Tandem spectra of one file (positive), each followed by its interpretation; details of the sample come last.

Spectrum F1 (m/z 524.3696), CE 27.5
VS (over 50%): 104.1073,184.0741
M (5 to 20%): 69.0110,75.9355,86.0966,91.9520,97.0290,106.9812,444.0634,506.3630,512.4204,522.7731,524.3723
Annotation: Level 3: LPC 18:0 | C26H54NO7P | [M+H]+. The spectrum gives chain length, not branching or attachment site. Retention 433 s.
Annotated peaks: m/z 86.0966 C5H12N+ | m/z 97.0290 C5H5O2+ | m/z 104.1073 C5H14NO+ | m/z 184.0741 C5H15NO4P+ | m/z 506.3630 C26H53NO6P+ (loss of H2O) | m/z 524.3723 precursor

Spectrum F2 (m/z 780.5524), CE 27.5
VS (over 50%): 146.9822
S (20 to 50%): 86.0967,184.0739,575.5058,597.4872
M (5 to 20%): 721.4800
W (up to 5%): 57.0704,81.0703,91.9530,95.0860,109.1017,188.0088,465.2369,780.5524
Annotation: C42H80NNaO8P+; most likely C42H80NO8P as [M+Na]+. No structure assigned. Class: Glycerophospholipids. Retention 589 s.
Annotated peaks: m/z 86.0967 C5H12N+ | m/z 95.0860 C7H11+ | m/z 146.9822 C2H5NaO4P+ | m/z 465.2369 C23H39NaO6P+ | m/z 721.4800 C39H71NaO8P+ (loss of C3H9N) | m/z 780.5524 precursor

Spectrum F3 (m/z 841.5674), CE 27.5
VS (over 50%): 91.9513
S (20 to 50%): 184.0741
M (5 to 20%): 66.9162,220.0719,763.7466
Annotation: No annotation. Retention 523 s.

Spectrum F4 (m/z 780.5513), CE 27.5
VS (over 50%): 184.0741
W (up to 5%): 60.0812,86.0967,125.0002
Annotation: C44H79NO8P+; most likely C44H78NO8P as [M+H]+. No structure assigned. Class: Glycerophospholipids. Retention 467 s.
Annotated peaks: m/z 86.0967 C5H12N+ | m/z 184.0741 C5H15NO4P+

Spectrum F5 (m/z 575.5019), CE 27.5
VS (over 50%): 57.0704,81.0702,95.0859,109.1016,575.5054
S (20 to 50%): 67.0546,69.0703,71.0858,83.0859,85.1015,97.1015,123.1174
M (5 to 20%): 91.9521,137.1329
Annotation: C37H67O4+; most likely C37H68O5 as [M+H-H2O]+. No structure assigned. Class: Glycerolipids. Retention 576 s.
Annotated peaks: m/z 57.0704 C4H9+ | m/z 67.0546 C5H7+ | m/z 69.0703 C5H9+ | m/z 71.0858 C5H11+ | m/z 81.0702 C6H9+ | m/z 83.0859 C6H11+ | m/z 85.1015 C6H13+ | m/z 95.0859 C7H11+ | m/z 97.1015 C7H13+ | m/z 109.1016 C8H13+ | m/z 123.1174 C9H15+ | m/z 137.1329 C10H17+ | m/z 575.5054 precursor

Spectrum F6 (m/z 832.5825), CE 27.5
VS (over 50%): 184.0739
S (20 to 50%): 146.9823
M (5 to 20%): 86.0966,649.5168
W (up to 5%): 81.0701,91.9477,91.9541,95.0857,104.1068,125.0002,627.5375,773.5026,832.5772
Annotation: C48H83NO8P+; most likely C48H82NO8P as [M+H]+. No structure assigned. Class: Glycerophospholipids. Retention 580 s.
Annotated peaks: m/z 86.0966 C5H12N+ | m/z 184.0739 C5H15NO4P+ | m/z 627.5375 C41H71O4+

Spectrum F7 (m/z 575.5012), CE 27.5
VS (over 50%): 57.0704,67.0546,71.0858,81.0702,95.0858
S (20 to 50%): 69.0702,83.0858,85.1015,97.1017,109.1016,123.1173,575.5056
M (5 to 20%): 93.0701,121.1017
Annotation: C37H67O4+; most likely C37H68O5 as [M+H-H2O]+. No structure assigned. Retention 533 s.
Annotated peaks: m/z 57.0704 C4H9+ | m/z 67.0546 C5H7+ | m/z 69.0702 C5H9+ | m/z 71.0858 C5H11+ | m/z 81.0702 C6H9+ | m/z 83.0858 C6H11+ | m/z 85.1015 C6H13+ | m/z 93.0701 C7H9+ | m/z 95.0858 C7H11+ | m/z 97.1017 C7H13+ | m/z 109.1016 C8H13+ | m/z 121.1017 C9H13+ | m/z 123.1173 C9H15+ | m/z 575.5056 precursor

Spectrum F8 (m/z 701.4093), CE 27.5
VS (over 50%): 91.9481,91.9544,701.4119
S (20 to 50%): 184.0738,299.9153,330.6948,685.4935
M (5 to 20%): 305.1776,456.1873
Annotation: Not annotated. Retention 603 s.

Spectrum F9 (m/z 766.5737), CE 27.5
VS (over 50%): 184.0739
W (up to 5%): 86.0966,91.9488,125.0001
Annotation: Composition C44H81NO7P+; not identified further. Class: Glycerophospholipids. Retention 582 s.
Annotated peaks: m/z 86.0966 C5H12N+ | m/z 184.0739 C5H15NO4P+

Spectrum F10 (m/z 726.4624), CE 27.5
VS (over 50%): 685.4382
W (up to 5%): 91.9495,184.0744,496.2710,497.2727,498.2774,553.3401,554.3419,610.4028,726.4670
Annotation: Not annotated. Retention 603 s.

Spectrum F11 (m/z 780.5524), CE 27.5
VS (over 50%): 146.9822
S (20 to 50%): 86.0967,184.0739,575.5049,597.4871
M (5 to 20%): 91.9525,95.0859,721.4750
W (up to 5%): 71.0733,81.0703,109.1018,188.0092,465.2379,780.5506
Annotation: C42H80NNaO8P+; most likely C42H80NO8P as [M+Na]+. No structure assigned. Retention 612 s.
Annotated peaks: m/z 86.0967 C5H12N+ | m/z 95.0859 C7H11+ | m/z 146.9822 C2H5NaO4P+ | m/z 465.2379 C23H39NaO6P+ | m/z 721.4750 C39H71NaO8P+ (loss of C3H9N) | m/z 780.5506 precursor

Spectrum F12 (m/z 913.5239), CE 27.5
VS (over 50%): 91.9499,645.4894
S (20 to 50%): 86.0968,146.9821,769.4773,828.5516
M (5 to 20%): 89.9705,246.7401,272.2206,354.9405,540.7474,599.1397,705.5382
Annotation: No annotation. Retention 465 s.

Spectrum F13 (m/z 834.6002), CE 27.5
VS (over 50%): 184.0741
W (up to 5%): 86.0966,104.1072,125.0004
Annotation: C48H85NO8P+; most likely C48H84NO8P as [M+H]+. No structure assigned. Class: Glycerophospholipids. Retention 599 s.
Annotated peaks: m/z 86.0966 C5H12N+ | m/z 184.0741 C5H15NO4P+

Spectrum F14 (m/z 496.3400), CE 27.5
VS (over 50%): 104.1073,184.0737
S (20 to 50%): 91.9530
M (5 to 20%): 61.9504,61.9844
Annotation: Fragments are those of a lysophosphatidylcholine. Mass fits LPC 16:0, C24H50NO7P, as [M+H]+. Retention 511 s.
Annotated peaks: m/z 104.1073 C5H14NO+ | m/z 184.0737 C5H15NO4P+

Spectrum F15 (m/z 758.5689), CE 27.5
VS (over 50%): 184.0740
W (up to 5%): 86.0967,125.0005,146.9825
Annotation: [M+H]+ of PC 34:2, C42H80NO8P. Retention 623 s.
Annotated peaks: m/z 86.0967 C5H12N+ | m/z 184.0740 C5H15NO4P+

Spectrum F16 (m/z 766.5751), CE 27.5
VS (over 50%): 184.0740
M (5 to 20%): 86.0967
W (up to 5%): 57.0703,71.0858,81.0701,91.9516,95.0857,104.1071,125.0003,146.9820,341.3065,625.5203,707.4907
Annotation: Composition C44H81NO7P+; not identified further. Class: Glycerophospholipids. Retention 605 s.
Annotated peaks: m/z 86.0967 C5H12N+ | m/z 184.0740 C5H15NO4P+

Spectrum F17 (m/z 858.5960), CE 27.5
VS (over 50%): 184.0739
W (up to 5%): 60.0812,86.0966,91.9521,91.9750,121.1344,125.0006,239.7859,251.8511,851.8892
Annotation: Level 3: PC 42:8 | C50H84NO8P | [M+H]+. Retention 541 s.
Annotated peaks: m/z 86.0966 C5H12N+ | m/z 184.0739 C5H15NO4P+

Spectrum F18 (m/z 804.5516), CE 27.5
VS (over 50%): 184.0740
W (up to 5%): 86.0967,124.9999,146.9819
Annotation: [M+H]+ of PC 38:7, C46H78NO8P. Retention 455 s.
Annotated peaks: m/z 86.0967 C5H12N+ | m/z 184.0740 C5H15NO4P+

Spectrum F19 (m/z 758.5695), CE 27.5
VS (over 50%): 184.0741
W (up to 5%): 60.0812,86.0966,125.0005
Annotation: [M+H]+ of PC 34:2, C42H80NO8P. Retention 599 s.
Annotated peaks: m/z 184.0741 C5H15NO4P+

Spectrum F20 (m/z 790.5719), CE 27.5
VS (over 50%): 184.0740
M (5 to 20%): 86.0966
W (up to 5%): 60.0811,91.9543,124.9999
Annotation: Level 3: PC O-38:7 | C46H80NO7P | [M+H]+. Sum composition; the individual chains are not resolved. Retention 558 s.
Annotated peaks: m/z 86.0966 C5H12N+ | m/z 184.0740 C5H15NO4P+

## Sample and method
Organism: Mus musculus
Instrument: Thermo Q Exactive Orbitrap
Run details: medium: control diet; material: blood plasma; treatment: vehicle; chromatography: Reversed phase; Thermo Acclaim C30 (150 x 2.1mm,3um); sample source: Plasma; diet: ctrl
Data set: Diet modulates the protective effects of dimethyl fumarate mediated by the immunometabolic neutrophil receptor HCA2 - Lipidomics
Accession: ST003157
